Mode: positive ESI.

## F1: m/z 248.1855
mz 248.1849 intens 100 C12H26NO4+ precursor; mz 230.1741 intens 62 C12H24NO3+ (loss of H2O); mz 212.1646 intens 38 C12H22NO2+ (loss of 2 H2O); mz 74.0603 intens 31 C3H8NO+; mz 146.1173 intens 9 C7H16NO2+
mz 95.0853 intens 8 C7H11+; mz 142.1223 intens 8 C8H16NO+; mz 170.1184 intens 7; mz 86.0963 intens 7 C5H12N+; mz 81.0701 intens 6 C6H9+
Call: C12H26NO4+; most likely C12H25NO4 as [M+H]+. No structure assigned. Confidence 0.85. Elutes at 130 s.

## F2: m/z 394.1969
mz 120.0806 intens 100 C8H10N+; mz 86.0963 intens 83 C5H12N+; mz 233.1653 intens 38 C14H21N2O+; mz 70.0652 intens 29 C4H8N+; mz 84.0807 intens 20 C5H10N+
mz 96.0443 intens 12 C5H6NO+; mz 251.1374 intens 11; mz 116.0704 intens 9 C5H10NO2+; mz 307.1294 intens 7 C15H19N2O5+ (loss of C4H9NO); mz 72.0810 intens 7 C4H10N+
Call: C19H28N3O6+; most likely C19H27N3O6 as [M+H]+. No structure assigned. Confidence 0.98. Elutes at 133 s.
Chance of each structure for C19H27N3O6 [M+H]+: 51% Ile-Phe-Asp, CCC(C)C(N)C(=O)NC(Cc1ccccc1)C(=O)NC(CC(=O)O)C(=O)O | 9% Leu-Phe-Asp, CC(C)CC(N)C(=O)NC(Cc1ccccc1)C(=O)NC(CC(=O)O)C(=O)O | 40% something else

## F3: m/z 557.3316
mz 191.0701 intens 100 C11H11O3+; mz 557.3333 intens 52 C30H45N4O6+ precursor; mz 129.1383 intens 37 C7H17N2+; mz 112.1119 intens 34 C7H14N+; mz 248.1277 intens 12 C14H18NO3+
mz 151.0752 intens 11 C9H11O2+; mz 70.0652 intens 11 C4H8N+; mz 123.9979 intens 7; mz 156.0491 intens 6; mz 84.0810 intens 6 C5H10N+
Call: Composition C30H45N4O6+; not identified further. Confidence 0.95. Elutes at 145 s.

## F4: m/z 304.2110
mz 304.2109 intens 100 C15H30NO5+ precursor; mz 286.2006 intens 31 C15H28NO4+ (loss of H2O); mz 112.0755 intens 20 C6H10NO+; mz 250.1797 intens 16 C15H24NO2+ (loss of 3 H2O); mz 84.0808 intens 13 C5H10N+
mz 130.0860 intens 12 C6H12NO2+; mz 100.0756 intens 11 C5H10NO+; mz 151.1116 intens 9 C10H15O+; mz 101.0595 intens 9 C5H9O2+; mz 168.1379 intens 8 C10H18NO+
Call: C15H30NO5+; most likely C15H29NO5 as [M+H]+. No structure assigned. Confidence 0.99. Elutes at 160 s.
Chance of each structure for C15H29NO5 [M+H]+: 11% O=C(O)CCCCCCCC(O)CNCCCCC(=O)O (in silico) | 89% something else

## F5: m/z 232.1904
mz 232.1906 intens 100 C12H26NO3+ precursor; mz 214.1802 intens 43 C12H24NO2+ (loss of H2O); mz 112.0754 intens 38 C6H10NO+; mz 84.0807 intens 24 C5H10N+; mz 101.0597 intens 20 C5H9O2+
mz 196.1698 intens 19 C12H22NO+ (loss of 2 H2O); mz 114.1277 intens 17 C7H16N+; mz 55.0547 intens 14 C4H7+; mz 100.0754 intens 12 C5H10NO+; mz 130.0860 intens 11 C6H12NO2+
Call: C12H26NO3+; most likely C12H25NO3 as [M+H]+. No structure assigned. Confidence 0.97. Elutes at 161 s.

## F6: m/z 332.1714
mz 332.1709 intens 100 C16H22N5O3+ precursor; mz 314.1603 intens 63 C16H20N5O2+ (loss of H2O); mz 172.0613 intens 10 C8H6N5+; mz 296.1501 intens 10 C16H18N5O+ (loss of 2 H2O); mz 317.0918 intens 9
mz 315.1630 intens 5; mz 104.1066 intens 3 C5H14NO+; mz 160.0613 intens 3 C7H6N5+; mz 273.1879 intens 3
Call: Level 4: C16H21N5O3 | [M+H]+. Elutes at 174 s.

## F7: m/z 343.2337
mz 325.2231 intens 100 C16H29N4O3+ (loss of H2O); mz 126.1274 intens 26 C8H16N+; mz 158.0806 intens 21 C7H12NO3+; mz 100.1116 intens 20 C6H14N+; mz 116.0704 intens 11 C5H10NO2+
mz 70.0653 intens 10 C4H8N+; mz 86.0964 intens 5 C5H12N+; mz 326.2269 intens 4; mz 98.0961 intens 4 C6H12N+; mz 283.2126 intens 3
Call: Best formula C16H30N4O4 as [M+H]+; not identified further. Elutes at 185 s.

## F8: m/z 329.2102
mz 329.2115 intens 100 C21H29O3+ precursor; mz 311.1995 intens 49 C21H27O2+ (loss of H2O); mz 159.1166 intens 29 C12H15+; mz 145.1009 intens 21 C11H13+; mz 253.1952 intens 19
mz 173.1324 intens 19 C13H17+; mz 147.1166 intens 18 C11H15+; mz 81.0698 intens 16 C6H9+; mz 105.0700 intens 15 C8H9+; mz 265.1936 intens 15 C20H25+ (loss of CH2O2 + H2O)
Call: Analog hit: Gitoxigenin | CC12CCC(O)CC1CCC1C2CCC2(C)C(C3=CC(=O)OC3)C(O)CC12O | [M+H-H2O]+ | delta -44.0262 | -C2H4O. 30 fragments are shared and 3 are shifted. Ion formula C21H29O3+. The link is tentative. Elutes at 205 s.

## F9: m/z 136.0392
mz 136.0392 intens 100 C7H6NO2+ precursor; mz 108.0443 intens 29 C6H6NO+ (loss of CO); mz 81.0336 intens 8 C5H5O+ (loss of C2HNO); mz 93.0698 intens 7; mz 107.0855 intens 6
mz 79.0543 intens 5; mz 91.0542 intens 5; mz 81.0698 intens 4; mz 68.0134 intens 4 C3H2NO+ (loss of C4H4O); mz 67.0545 intens 4
Call: Composition C7H6NO2+; not identified further. Confidence 0.91. Elutes at 215 s.

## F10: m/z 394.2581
mz 394.2606 intens 100 C22H36NO5+ precursor; mz 70.0653 intens 15 C4H8N+; mz 112.0753 intens 5 C6H10NO+; mz 313.1782 intens 4 C20H25O3+ (loss of C2H11NO2); mz 93.0695 intens 4 C7H9+
mz 86.0967 intens 4 C5H12N+; mz 84.0807 intens 4 C5H10N+; mz 173.0569 intens 4; mz 72.0805 intens 3 C4H10N+
Call: Ion formula probably C22H36NO5+. Confidence 0.71. Elutes at 216 s.

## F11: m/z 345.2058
mz 175.1115 intens 100 C12H15O+; mz 345.2058 intens 92 C21H29O4+ precursor; mz 60.0447 intens 30; mz 147.1166 intens 26 C11H15+; mz 136.0393 intens 19
mz 105.0697 intens 19 C8H9+; mz 81.0702 intens 7 C6H9+; mz 84.0809 intens 6; mz 151.0754 intens 6 C9H11O2+; mz 176.1150 intens 6
Call: Composition C21H29O4+; not identified further. Confidence 1.00. Elutes at 220 s.
Chance of each structure: 6% Chaetopenoid D, CCC(C=CC=CC(=O)OC1C=CC2=CC(O)C(O)CC2(C)C1C)CO as [M+H-H2O]+ | 4% CC12CC(=O)C3C(CCC4CC(O)CCC43C)C1CC1OC(=O)C=C12 as [M+H]+ | 90% something else

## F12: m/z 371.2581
mz 353.2480 intens 100 C24H33O2+ (loss of H2O); mz 95.0855 intens 27 C7H11+; mz 335.2368 intens 23 C24H31O+ (loss of 2 H2O); mz 123.0804 intens 21 C8H11O+; mz 93.0698 intens 20 C7H9+
mz 157.1013 intens 19 C12H13+; mz 81.0700 intens 18 C6H9+; mz 159.1172 intens 18 C12H15+; mz 145.1010 intens 16 C11H13+; mz 211.1486 intens 10 C16H19+
Call: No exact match. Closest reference: Muricholic acid, CC(CCC(=O)O)C1CCC2C3C(O)C(O)C4CC(O)CCC4(C)C3CCC12C ([M+H-2H2O]+ 373.2737), shifted by -2.0157 (-H2). (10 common, 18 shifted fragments) Ion formula C24H35O3+. The link is tentative. Elutes at 220 s.

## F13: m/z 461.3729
mz 461.3731 intens 100 C28H49N2O3+ precursor; mz 72.0810 intens 54 C4H10N+; mz 443.3629 intens 46 C28H47N2O2+ (loss of H2O); mz 425.3521 intens 44 C28H45N2O+ (loss of 2 H2O); mz 408.3256 intens 23 C28H42NO+ (loss of 2 H2O + NH3)
mz 337.2523 intens 9; mz 128.1067 intens 8 C7H14NO+; mz 89.1072 intens 8 C4H13N2+; mz 319.2415 intens 7; mz 426.3424 intens 7
Call: Composition C28H49N2O3+; not identified further. Likely class: Steroids and steroid derivatives. Confidence 1.00. Elutes at 234 s.

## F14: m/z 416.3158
mz 398.3044 intens 100 C26H40NO2+ (loss of H2O); mz 62.0604 intens 81 C2H8NO+; mz 337.2542 intens 32; mz 144.1019 intens 28 C7H14NO2+; mz 81.0701 intens 27 C6H9+
mz 319.2411 intens 19 C24H31+ (loss of C2H11NO3); mz 399.3065 intens 17; mz 416.3198 intens 16 C26H42NO3+ precursor; mz 159.1165 intens 15 C12H15+; mz 199.1465 intens 13
Call: Composition C26H42NO3+; not identified further. Likely class: Steroids and steroid derivatives. Confidence 1.00. Elutes at 237 s.

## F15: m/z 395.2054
mz 97.1011 intens 100 C7H13+; mz 125.0960 intens 84 C8H13O+; mz 189.1122 intens 83 C9H17O4+; mz 67.0544 intens 73 C5H7+; mz 161.0957 intens 69 C11H13O+
mz 133.1013 intens 65 C10H13+; mz 153.0907 intens 61 C9H13O2+; mz 107.0854 intens 48 C8H11+; mz 81.0699 intens 46 C6H9+; mz 55.0546 intens 45 C4H7+
Call: Formula C21H30O7 ([M+H]+), rings plus double bonds: 7. No structure assigned. Elutes at 244 s.

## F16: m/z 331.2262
mz 331.2255 intens 100 C21H31O3+ precursor; mz 313.2153 intens 60 C21H29O2+ (loss of H2O); mz 161.1324 intens 52 C12H17+; mz 135.1165 intens 31 C10H15+; mz 147.1167 intens 28 C11H15+
mz 175.1480 intens 27 C13H19+; mz 231.1376 intens 22; mz 83.0855 intens 22 C6H11+; mz 95.0852 intens 19 C7H11+; mz 151.0757 intens 18 C9H11O2+
Call: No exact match. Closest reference: Muricholic acid, CC(CCC(=O)O)C1CCC2C3C(O)C(O)C4CC(O)CCC4(C)C3CCC12C ([M+H-2H2O]+ 373.2737), shifted by -42.0470 (-C3H6). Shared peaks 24, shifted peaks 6. That gives C21H31O3+. The scaffold is a hypothesis. Elutes at 249 s.

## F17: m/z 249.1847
mz 249.1847 intens 100 C16H25O2+ precursor; mz 121.1010 intens 76 C9H13+; mz 93.0699 intens 44 C7H9+; mz 107.0856 intens 27 C8H11+; mz 135.1168 intens 26 C10H15+
mz 95.0856 intens 25 C7H11+; mz 81.0701 intens 21 C6H9+; mz 79.0543 intens 19 C6H7+; mz 133.1011 intens 18 C10H13+; mz 67.0545 intens 16 C5H7+
Call: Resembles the [M+H-H2O]+ spectrum of FA 18:3;O (m/z 277.2162); the precursor differs by -C2H4. 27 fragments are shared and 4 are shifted. Ion formula C16H25O2+. The formula is firmer than the structure. Elutes at 267 s.

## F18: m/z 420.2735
mz 124.0392 intens 100; mz 420.2740 intens 36 C24H38NO5+ precursor; mz 123.0552 intens 11; mz 95.0855 intens 9 C7H11+; mz 81.0700 intens 8 C6H9+
mz 109.1012 intens 6 C8H13+; mz 93.0698 intens 6 C7H9+; mz 147.1163 intens 4; mz 119.0855 intens 3; mz 107.0856 intens 3
Call: Level 4: C24H38NO5+. Elutes at 267 s.

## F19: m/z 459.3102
mz 149.0959 intens 100 C10H13O+; mz 173.1324 intens 40 C13H17+; mz 413.3040 intens 40 C27H41O3+ (loss of CH2O2); mz 159.1166 intens 37 C12H15+; mz 187.1483 intens 35 C14H19+
mz 95.0854 intens 33 C7H11+; mz 161.1329 intens 29 C12H17+; mz 119.0853 intens 29 C9H11+; mz 107.0853 intens 29 C8H11+; mz 185.1323 intens 29 C14H17+
Call: Composition C28H43O5+; not identified further. Confidence 1.00. Elutes at 278 s.

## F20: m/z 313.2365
mz 295.2268 intens 100 C18H31O3+ (loss of H2O); mz 141.1272 intens 93 C9H17O+; mz 277.2162 intens 88 C18H29O2+ (loss of 2 H2O); mz 71.0859 intens 47 C5H11+; mz 67.0544 intens 45 C5H7+
mz 81.0699 intens 44 C6H9+; mz 95.0855 intens 39 C7H11+; mz 97.1011 intens 36 C7H13+; mz 99.0803 intens 36 C6H11O+; mz 109.1012 intens 35 C8H13+
Call: Level 3: related to the [M+H-H2O]+ ion of 8-hydroxy-8-(3-octyloxiran-2-yl)octanoic acid, CCCCCCCCC1OC1C(O)CCCCCCC(=O)O, with +O (+15.9949 Da). (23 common, 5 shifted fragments) That gives C18H33O4+. The formula is firmer than the structure. Elutes at 287 s.

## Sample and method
Organism or sample type: Mus musculus
MS platform: Q Exactive
Run details: sleep: ad libitum; method: C18 reverse phase, positive mode, Q Exactive; material: stool; treatment: BBS (control); extract: methanol-water (1:1); latitude and longitude as deposited: 42.06 N, 87.67 W; strain: C57BL/6N; time: post stress
Dataset: ONR Primary - Stool
Keywords: sleep, GNPS, ONR, Stool, Metabolomics
Accession: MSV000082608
